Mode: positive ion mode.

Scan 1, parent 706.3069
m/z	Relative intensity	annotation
137.060	790	C8H9O2+
151.075	233	C9H11O2+
161.060	222	C10H9O2+
163.075	229	C10H11O2+
175.075	195	C11H11O2+
177.091	999	C11H13O2+
219.102	242	C13H15O3+
221.117	123	C13H17O3+
329.138	153	C19H21O5+
355.154	154	C21H23O5+
-> C35H48NO14+; most likely C35H44O14 as [M+NH4]+. No structure assigned. Energy setting: 27.5.

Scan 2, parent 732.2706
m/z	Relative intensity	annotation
85.029	63	C4H5O2+
91.055	60	C7H7+
107.050	49	C7H7O+
119.049	138	C8H7O+
135.044	51	C8H7O2+
137.060	65	C8H9O2+
147.044	999	C9H7O2+
167.070	74	C9H11O3+
179.070	388	C10H11O3+
201.055	77	C12H9O3+
-> C32H46NO18+; most likely C32H42O18 as [M+NH4]+. No structure assigned. Energy setting: 27.5.
Structure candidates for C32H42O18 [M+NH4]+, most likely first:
  19% COc1cc(C2OCC3(O)C(c4ccc(OC5OC(CO)C(O)C(O)C5O)c(OC)c4)OCC23O)ccc1OC1OC(CO)C(O)C(O)C1O (in silico)
  4% COc1cc(C2OCC3(O)C(c4ccc(OC5OC(CO)C(O)C(O)C5OC5OC(CO)C(O)C(O)C5O)c(OC)c4)OCC23O)ccc1O (in silico)
  77% none of these

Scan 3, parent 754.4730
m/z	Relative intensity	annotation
67.055	696	C5H7+
79.055	887	C6H7+
81.071	666	C6H9+
91.055	971	C7H7+
93.070	979	C7H9+
105.070	999	C8H9+
119.086	682	C9H11+
147.117	666	C11H15+
259.206	642	C18H27O+
539.373	699
-> C40H68NO12+ fits the precursor and fragments; [M+NH4]+ of C40H64O12. Structure not assigned. Energy setting: 27.5.

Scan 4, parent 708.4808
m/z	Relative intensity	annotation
60.082	63	C3H10N+
86.097	290	C5H12N+
125.000	207	C2H6O4P+
184.073	999	C5H15NO4P+
708.481	40	C36H71NO10P+ precursor
-> The ion is C36H71NO10P+. Class: Glycerophospholipids. Energy setting: 27.5.

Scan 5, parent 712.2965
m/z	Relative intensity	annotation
81.071	172	C6H9+
109.065	161	C7H9O+
121.029	999	C7H5O2+
137.060	237	C8H9O2+
401.175	175	C26H25O4+
419.186	596	C26H27O5+
437.196	255	C26H29O6+
461.196	276	C28H29O6+
479.207	646	C28H31O7+
497.218	162	C28H33O8+
-> C37H46NO13+; most likely C37H42O13 as [M+NH4]+. No structure assigned. Energy setting: 27.5.

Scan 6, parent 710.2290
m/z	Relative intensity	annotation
83.050	139	C5H7O+
111.044	222	C6H7O2+
119.049	229	C8H7O+
129.055	100	C6H9O3+
135.044	115	C8H7O2+
139.039	150	C7H7O3+
147.044	999	C9H7O2+
157.050	128	C7H9O4+
163.039	586	C9H7O3+
175.060	110	C7H11O5+
-> C32H40NO17+; most likely C32H36O17 as [M+NH4]+. No structure assigned. Energy setting: 27.5.

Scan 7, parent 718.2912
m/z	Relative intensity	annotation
85.029	125	C4H5O2+
137.060	999	C8H9O2+
157.065	143	C11H9O+
189.091	243	C12H13O2+
217.086	241	C13H13O3+
235.096	538	C13H15O4+
291.101	159	C19H15O3+
323.128	216	C20H19O4+
329.138	175
341.138	187	C20H21O5+
-> C32H48NO17+; most likely C32H44O17 as [M+NH4]+. No structure assigned. Class: Lignan glycosides. Energy setting: 27.5.

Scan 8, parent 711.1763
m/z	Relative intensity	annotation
55.055	81	C4H7+
83.050	707	C5H7O+
111.044	602	C6H7O2+
129.055	47	C6H9O3+
153.018	93	C7H5O4+
171.065	168	C8H11O4+
231.086	48	C10H15O6+
273.039	41	C14H9O6+
319.045	999	C15H11O8+
320.048	68
-> The ion is C31H35O19+. Class: Flavonoids. Energy setting: 27.5.

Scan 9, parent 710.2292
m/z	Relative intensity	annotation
83.050	200	C5H7O+
95.050	184	C6H7O+
99.008	199	C4H3O3+
111.044	292	C6H7O2+
119.049	217	C8H7O+
129.055	140	C6H9O3+
135.044	169	C8H7O2+
147.044	999	C9H7O2+
163.039	907	C9H7O3+
273.061	394	C11H13O8+
-> C32H40NO17+; most likely C32H36O17 as [M+NH4]+. No structure assigned. Energy setting: 27.5.

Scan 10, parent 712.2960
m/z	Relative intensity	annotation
81.071	248	C6H9+
109.065	172	C7H9O+
121.029	967	C7H5O2+
137.060	334	C8H9O2+
401.175	282	C26H25O4+
419.185	999	C26H27O5+
437.196	386	C26H29O6+
461.196	336	C28H29O6+
479.207	534	C28H31O7+
497.217	193	C28H33O8+
-> C37H46NO13+; most likely C37H42O13 as [M+NH4]+. No structure assigned. Energy setting: 27.5.

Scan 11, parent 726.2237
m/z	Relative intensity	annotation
83.050	341	C5H7O+
95.050	308	C6H7O+
99.008	222	C4H3O3+
111.044	541	C6H7O2+
129.055	207	C6H9O3+
139.039	225	C7H7O3+
157.050	192	C7H9O4+
273.061	194	C11H13O8+
279.065	260	C17H11O4+
447.113	999	C18H23O13+
-> C32H40NO18+; most likely C32H36O18 as [M+NH4]+. No structure assigned. Energy setting: 27.5.
Structure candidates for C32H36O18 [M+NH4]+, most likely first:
  14% O=C(OC1CC(O)(C(=O)O)CC(O)C1O)C1C(C(=O)OC2CC(O)(C(=O)O)CC(O)C2O)C(c2ccc(O)c(O)c2)C1c1ccc(O)c(O)c1
  86% none of these

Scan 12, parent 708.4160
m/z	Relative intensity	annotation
67.055	715	C5H7+
79.055	360	C6H7+
81.034	498	C5H5O+
81.071	999	C6H9+
91.055	527	C7H7+
93.070	313	C7H9+
453.285	508	C25H41O7+
461.289	460
479.300	412
511.329	334	C31H45NO5+•
-> The ion is C34H62NO14+. Energy setting: 27.5.

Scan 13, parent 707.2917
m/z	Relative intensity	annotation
237.102	167	C15H13N2O+
249.102	220	C16H13N2O+
277.097	180	C17H13N2O2+
293.093	311	C17H13N2O3+
339.134	183	C19H19N2O4+
397.140	211	C21H21N2O6+
550.219	999	C29H32N3O8+
551.225	539	C26H35N2O11+
568.229	286	C29H34N3O9+
657.255	185	C35H37N4O9+ loss of CH6O2
-> C36H43N4O11+; most likely C36H42N4O11 as [M+H]+. No structure assigned. Class: Tetrapyrroles and derivatives. Energy setting: 27.5.

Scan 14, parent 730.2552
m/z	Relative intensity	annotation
85.029	124	C4H5O2+
149.060	187	C9H9O2+
153.070	118	C12H9+
181.065	231	C13H9O+
213.091	215	C14H13O2+
241.086	223	C15H13O3+
273.112	999	C16H17O4+
293.080	106	C18H13O4+
325.107	131	C19H17O5+
353.102	302	C20H17O6+
-> C32H44NO18+; most likely C32H40O18 as [M+NH4]+. No structure assigned. Energy setting: 27.5.

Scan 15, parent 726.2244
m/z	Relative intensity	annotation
89.039	61	C7H5+
117.034	69	C8H5O+
135.044	162	C8H7O2+
145.029	120	C9H5O2+
163.039	999	C9H7O3+
273.061	41	C11H13O8+
499.124	52	C25H23O11+
-> C32H40NO18+; most likely C32H36O18 as [M+NH4]+. No structure assigned. Energy setting: 27.5.

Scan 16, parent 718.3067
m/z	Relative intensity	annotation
122.036	58
137.060	999	C8H9O2+
151.076	46	C9H11O2+
367.154	178	C22H23O5+
379.155	69	C23H23O5+
397.164	77	C23H25O6+
491.207	46	C29H31O7+
503.207	61
521.217	71	C30H33O8+
-> C36H48NO14+; most likely C36H44O14 as [M+NH4]+. No structure assigned. Energy setting: 27.5.

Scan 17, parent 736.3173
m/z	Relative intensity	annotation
137.060	999	C8H9O2+
151.076	288	C9H11O2+
161.060	449	C10H9O2+
163.075	351	C10H11O2+
175.076	224	C11H11O2+
177.091	751	C11H13O2+
189.091	259	C12H13O2+
207.102	265	C12H15O3+
219.102	323	C13H15O3+
297.112	225	C18H17O4+
-> C36H50NO15+; most likely C36H46O15 as [M+NH4]+. No structure assigned. Energy setting: 27.5.

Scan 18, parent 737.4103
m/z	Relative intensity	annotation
69.034	101	C4H5O+
81.034	134	C5H5O+
85.029	716	C4H5O2+
97.029	211	C5H5O2+
99.045	447	C5H7O2+
103.039	999	C4H7O3+
109.029	149	C6H5O2+
127.039	946	C6H7O3+
145.050	624	C6H9O4+
163.060	415	C6H11O5+
-> C39H61O13+; most likely C39H60O13 as [M+H]+. No structure assigned. Energy setting: 27.5.

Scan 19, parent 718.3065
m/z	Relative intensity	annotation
131.049	126	C9H7O+
137.060	999	C8H9O2+
151.075	250	C9H11O2+
161.060	203	C10H9O2+
163.075	312	C10H11O2+
195.102	130	C11H15O3+
297.112	181	C18H17O4+
311.128	187	C19H19O4+
479.206	182	C28H31O7+
491.207	173	C29H31O7+
-> C36H48NO14+; most likely C36H44O14 as [M+NH4]+. No structure assigned. Energy setting: 27.5.

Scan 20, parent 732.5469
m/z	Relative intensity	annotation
57.071	323	C4H9+
71.086	266	C5H11+
73.066	94	C4H9O+
85.102	157	C6H13+
87.045	126	C4H7O2+
89.060	999	C4H9O2+
117.091	89	C6H13O2+
133.086	517	C6H13O3+
177.112	204	C8H17O4+
257.247	63
-> C36H78NO13+; most likely C36H74O13 as [M+NH4]+. No structure assigned. Class: Organooxygen compounds. Energy setting: 27.5.
Structure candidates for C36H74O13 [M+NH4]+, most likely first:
  46% CCCCCCCCCCCCOCCOCCOCCOCCOCCOCCOCCOCCOCCOCCOCCOCCO
  54% none of these

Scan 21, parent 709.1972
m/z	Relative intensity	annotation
55.055	87	C4H7+
83.050	678	C5H7O+
111.044	587	C6H7O2+
153.018	65	C7H5O4+
153.055	44	C8H9O3+
171.065	135	C8H11O4+
231.086	52	C10H15O6+
302.042	119	C15H10O7+•
317.065	999	C16H13O7+
318.069	58
-> The ion is C32H37O18+. Class: Flavonoids. Energy setting: 27.5.

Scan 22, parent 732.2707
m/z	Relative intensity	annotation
119.049	191	C8H7O+
137.060	999	C8H9O2+
147.044	291	C9H7O2+
161.060	272	C10H9O2+
162.068	360	C10H10O2+•
201.055	304	C12H9O3+
219.065	258	C12H11O4+
325.107	195	C19H17O5+
343.118	254	C19H19O6+
355.118	273	C20H19O6+
-> C32H46NO18+; most likely C32H42O18 as [M+NH4]+. No structure assigned. Energy setting: 27.5.

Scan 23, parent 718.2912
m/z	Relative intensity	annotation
85.029	125	C4H5O2+
137.060	999	C8H9O2+
157.065	143	C11H9O+
189.091	243	C12H13O2+
217.086	241	C13H13O3+
235.096	538	C13H15O4+
291.101	159	C19H15O3+
323.128	216	C20H19O4+
329.138	175
341.138	187	C20H21O5+
-> C32H48NO17+; most likely C32H44O17 as [M+NH4]+. No structure assigned. Class: Lignan glycosides. Energy setting: 27.5.

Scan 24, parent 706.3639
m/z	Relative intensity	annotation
81.034	541	C5H5O+
81.071	315	C6H9+
91.055	381	C7H7+
105.070	272	C8H9+
133.101	389	C10H13+
193.122	342	C12H17O2+
211.133	564	C12H19O3+
285.169	441	C15H25O5+
299.149	685	C15H23O6+
509.274	999	C27H41O9+
-> C33H56NO15+; most likely C33H52O15 as [M+NH4]+. No structure assigned. Energy setting: 27.5.

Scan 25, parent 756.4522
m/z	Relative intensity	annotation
79.055	480	C6H7+
81.034	487	C5H5O+
81.071	585	C6H9+
91.055	766	C7H7+
105.070	909	C8H9+
119.086	513	C9H11+
275.201	798	C18H27O2+
285.169	754	C15H25O5+
541.352	622
559.362	999	C33H51O7+
-> C39H66NO13+; most likely C39H62O13 as [M+NH4]+. No structure assigned. Energy setting: 27.5.

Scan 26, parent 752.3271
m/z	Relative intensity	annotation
137.060	999	C8H9O2+
151.075	164	C9H11O2+
161.060	445	C10H9O2+
175.075	176	C11H11O2+
189.091	187	C12H13O2+
219.101	178	C13H15O3+
297.112	166	C18H17O4+
355.154	190	C21H23O5+
367.155	237	C22H23O5+
397.164	447	C23H25O6+
-> C40H50NO13+; most likely C40H46O13 as [M+NH4]+. No structure assigned. Energy setting: 27.5.

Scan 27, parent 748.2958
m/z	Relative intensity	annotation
89.039	91	C7H5+
103.055	132	C8H7+
117.034	247	C8H5O+
131.049	266	C9H7O+
145.028	596	C9H5O2+
149.060	91	C9H9O2+
161.060	66	C10H9O2+
163.075	71	C10H11O2+
177.055	999	C10H9O3+
-> C40H46NO13+; most likely C40H42O13 as [M+NH4]+. No structure assigned. Energy setting: 27.5.
Structure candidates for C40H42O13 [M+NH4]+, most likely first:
  49% Erythro-carolignan E, COc1cc(C=CC(=O)OCCCc2ccc(OC(COC(=O)C=Cc3ccc(O)c(OC)c3)C(O)c3ccc(O)c(OC)c3)c(OC)c2)ccc1O
  4% COc1ccc(C(O)C(COC(=O)C=Cc2ccc(O)c(OC)c2)Oc2ccc(CCCOC(=O)C=Cc3ccc(O)c(OC)c3)cc2OC)cc1O
  47% none of these

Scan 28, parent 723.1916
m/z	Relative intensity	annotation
111.044	192	C6H7O2+
123.044	999	C7H7O2+
127.039	807	C6H7O3+
135.044	902	C8H7O2+
139.039	903	C7H7O3+
151.039	330	C8H7O3+
163.039	466	C9H7O3+
247.060	177	C13H11O5+
271.060	288	C15H11O5+
289.071	356	C15H13O6+
-> C36H35O16+; most likely C36H34O16 as [M+H]+. No structure assigned. Energy setting: 27.5.

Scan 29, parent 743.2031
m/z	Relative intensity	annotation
71.050	102	C4H7O+
85.029	157	C4H5O2+
97.029	42	C5H5O2+
137.023	41	C7H5O3+
303.050	999	C15H11O7+
304.053	75
-> The ion is C32H39O20+. Class: Flavonoids. Energy setting: 27.5.

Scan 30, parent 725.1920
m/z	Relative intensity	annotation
55.055	77	C4H7+
83.050	731	C5H7O+
111.044	594	C6H7O2+
129.055	60	C6H9O3+
153.055	56	C8H9O3+
171.065	140	C8H11O4+
231.086	60	C10H15O6+
318.037	81
333.060	999	C16H13O8+
334.064	57
-> The ion is C32H37O19+. Class: Flavonoids. Energy setting: 27.5.

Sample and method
Species named by the depositors: Schisandra chinensis
MS platform: Q Exactive
Project: Reference metabolome of Schisandra chinensis, several tissues, redundant spectra removed
